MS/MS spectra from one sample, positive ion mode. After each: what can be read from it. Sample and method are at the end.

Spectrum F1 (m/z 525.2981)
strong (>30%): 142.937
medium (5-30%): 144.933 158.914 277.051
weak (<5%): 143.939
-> No confident match or formula. It comes off at 12.2 min.

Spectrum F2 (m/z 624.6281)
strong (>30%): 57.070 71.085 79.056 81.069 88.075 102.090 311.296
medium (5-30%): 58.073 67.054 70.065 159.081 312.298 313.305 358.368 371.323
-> Composition C40H82NO3+; not identified further. Likely class: Fatty Acyls. It comes off at 12.2 min.
Chance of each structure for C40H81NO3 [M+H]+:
2-[2-hydroxyethyl(octadecyl)amino]ethyl octadecanoate, CCCCCCCCCCCCCCCCCCN(CCO)CCOC(=O)CCCCCCCCCCCCCCCCC, p=48%
not listed, p=52%
Annotated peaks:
358.368: C22H48NO2+
311.296: C20H39O2+
102.090: C5H12NO+
81.069: C6H9+
71.085: C5H11+
70.065: C4H8N+
67.054: C5H7+
57.070: C4H9+

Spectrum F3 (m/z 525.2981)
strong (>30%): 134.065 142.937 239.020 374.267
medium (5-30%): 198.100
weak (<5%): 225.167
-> No confident match or formula. It comes off at 12.5 min.

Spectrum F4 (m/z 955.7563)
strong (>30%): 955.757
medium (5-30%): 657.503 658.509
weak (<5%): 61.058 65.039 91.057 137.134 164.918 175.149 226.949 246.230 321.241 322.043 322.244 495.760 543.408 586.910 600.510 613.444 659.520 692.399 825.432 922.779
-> Tentative composition C57H104NaO9+. It comes off at 12.6 min.
Annotated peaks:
955.757: C57H104NaO9+ precursor
659.520: C39H72NaO6+
657.503: C39H70NaO6+
613.444: C36H62NaO6+
175.149: C13H19+
65.039: C5H5+

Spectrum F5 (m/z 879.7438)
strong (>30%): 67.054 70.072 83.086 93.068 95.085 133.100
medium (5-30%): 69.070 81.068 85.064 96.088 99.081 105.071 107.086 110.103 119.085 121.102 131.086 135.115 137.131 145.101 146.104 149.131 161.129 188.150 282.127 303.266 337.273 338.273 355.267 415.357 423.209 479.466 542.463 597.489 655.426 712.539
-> Composition C57H99O6+; not identified further. It comes off at 12.6 min.
Annotated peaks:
597.489: C39H65O4+
415.357: C28H47O2+
337.273: C21H37O3+
145.101: C11H13+
137.131: C10H17+
131.086: C10H11+
119.085: C9H11+
107.086: C8H11+
105.071: C8H9+
99.081: C6H11O+
95.085: C7H11+
85.064: C5H9O+
83.086: C6H11+
69.070: C5H9+
67.054: C5H7+

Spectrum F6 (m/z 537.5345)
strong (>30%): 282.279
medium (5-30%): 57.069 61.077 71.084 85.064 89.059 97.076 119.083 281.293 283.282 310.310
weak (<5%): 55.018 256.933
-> Likely formula C34H68N2O2 ([M+H]+, ion C34H69N2O2+). It comes off at 12.7 min.
Chance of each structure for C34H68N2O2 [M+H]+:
N-[2-(hexadecanoylamino)ethyl]hexadecanamide, CCCCCCCCCCCCCCCC(=O)NCCNC(=O)CCCCCCCCCCCCCCC, p=50%
not listed, p=50%
Annotated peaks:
310.310: C20H40NO+
282.279: C18H36NO+
97.076: C5H9N2+
85.064: C5H9O+
61.077: C2H9N2+
57.069: C4H9+
55.018: C3H3O+

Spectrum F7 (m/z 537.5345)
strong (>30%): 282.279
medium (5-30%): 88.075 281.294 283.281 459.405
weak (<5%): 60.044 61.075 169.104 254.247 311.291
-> Likely formula C34H68N2O2 ([M+H]+, ion C34H69N2O2+). It comes off at 12.7 min.
Chance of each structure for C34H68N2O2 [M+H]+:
N-[2-(hexadecanoylamino)ethyl]hexadecanamide, CCCCCCCCCCCCCCCC(=O)NCCNC(=O)CCCCCCCCCCCCCCC, p=50%
not listed, p=50%
Annotated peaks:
282.279: C18H36NO+
281.294: C18H37N2+
254.247: C16H32NO+
88.075: C4H10NO+
61.075: C2H9N2+
60.044: C2H6NO+

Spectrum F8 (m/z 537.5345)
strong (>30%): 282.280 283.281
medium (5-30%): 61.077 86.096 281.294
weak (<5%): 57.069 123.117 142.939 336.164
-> Likely formula C34H68N2O2 ([M+H]+, ion C34H69N2O2+). It comes off at 12.8 min.
Chance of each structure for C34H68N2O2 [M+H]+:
N-[2-(hexadecanoylamino)ethyl]hexadecanamide, CCCCCCCCCCCCCCCC(=O)NCCNC(=O)CCCCCCCCCCCCCCC, p=50%
not listed, p=50%
Annotated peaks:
282.280: C18H36NO+
281.294: C18H37N2+
86.096: C5H12N+
61.077: C2H9N2+
57.069: C4H9+

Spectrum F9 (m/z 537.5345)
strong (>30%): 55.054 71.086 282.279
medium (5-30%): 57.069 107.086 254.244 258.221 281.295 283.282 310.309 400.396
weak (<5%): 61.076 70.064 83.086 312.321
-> Likely formula C34H68N2O2 ([M+H]+, ion C34H69N2O2+). It comes off at 12.8 min.
Chance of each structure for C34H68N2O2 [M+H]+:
N-[2-(hexadecanoylamino)ethyl]hexadecanamide, CCCCCCCCCCCCCCCC(=O)NCCNC(=O)CCCCCCCCCCCCCCC, p=50%
not listed, p=50%
Annotated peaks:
310.309: C20H40NO+
282.279: C18H36NO+
281.295: C18H37N2+
258.221: C18H28N+
107.086: C8H11+
83.086: C6H11+
71.086: C5H11+
70.064: C4H8N+
61.076: C2H9N2+
55.054: C4H7+

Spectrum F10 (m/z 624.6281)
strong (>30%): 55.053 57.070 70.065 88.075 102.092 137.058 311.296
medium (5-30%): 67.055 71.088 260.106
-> Composition C40H82NO3+; not identified further. Likely class: Fatty Acyls. It comes off at 13.1 min.
Chance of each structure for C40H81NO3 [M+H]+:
2-[2-hydroxyethyl(octadecyl)amino]ethyl octadecanoate, CCCCCCCCCCCCCCCCCCN(CCO)CCOC(=O)CCCCCCCCCCCCCCCCC, p=48%
not listed, p=52%
Annotated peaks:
102.092: C5H12NO+
88.075: C4H10NO+
70.065: C4H8N+
67.055: C5H7+
57.070: C4H9+
55.053: C4H7+

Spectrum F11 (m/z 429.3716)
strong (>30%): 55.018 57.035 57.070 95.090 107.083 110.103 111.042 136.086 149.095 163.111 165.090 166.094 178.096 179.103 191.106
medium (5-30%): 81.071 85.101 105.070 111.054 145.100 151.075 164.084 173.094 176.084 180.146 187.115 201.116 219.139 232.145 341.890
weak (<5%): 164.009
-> Composition C29H49O2+; not identified further. It comes off at 13.2 min.
Annotated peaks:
232.145: C15H20O2+•
219.139: C14H19O2+
191.106: C12H15O2+
165.090: C10H13O2+
164.084: C10H12O2+•
163.111: C11H15O+
151.075: C9H11O2+
149.095: C10H13O+
105.070: C8H9+
85.101: C6H13+
57.070: C4H9+
55.018: C3H3O+

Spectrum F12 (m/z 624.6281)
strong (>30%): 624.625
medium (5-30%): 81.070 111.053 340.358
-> Composition C40H82NO3+; not identified further. It comes off at 13.6 min.
Annotated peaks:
624.625: C40H82NO3+ precursor
340.358: C22H46NO+
81.070: C6H9+

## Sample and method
Sample origin: Tunicata
Mass spectrometer: 6545 Q-TOF LC/MS
Preparation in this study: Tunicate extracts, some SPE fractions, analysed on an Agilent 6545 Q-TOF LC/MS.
Method: Agilent 6545 Q-TOF LC/MS
Material: tunicate
Dataset: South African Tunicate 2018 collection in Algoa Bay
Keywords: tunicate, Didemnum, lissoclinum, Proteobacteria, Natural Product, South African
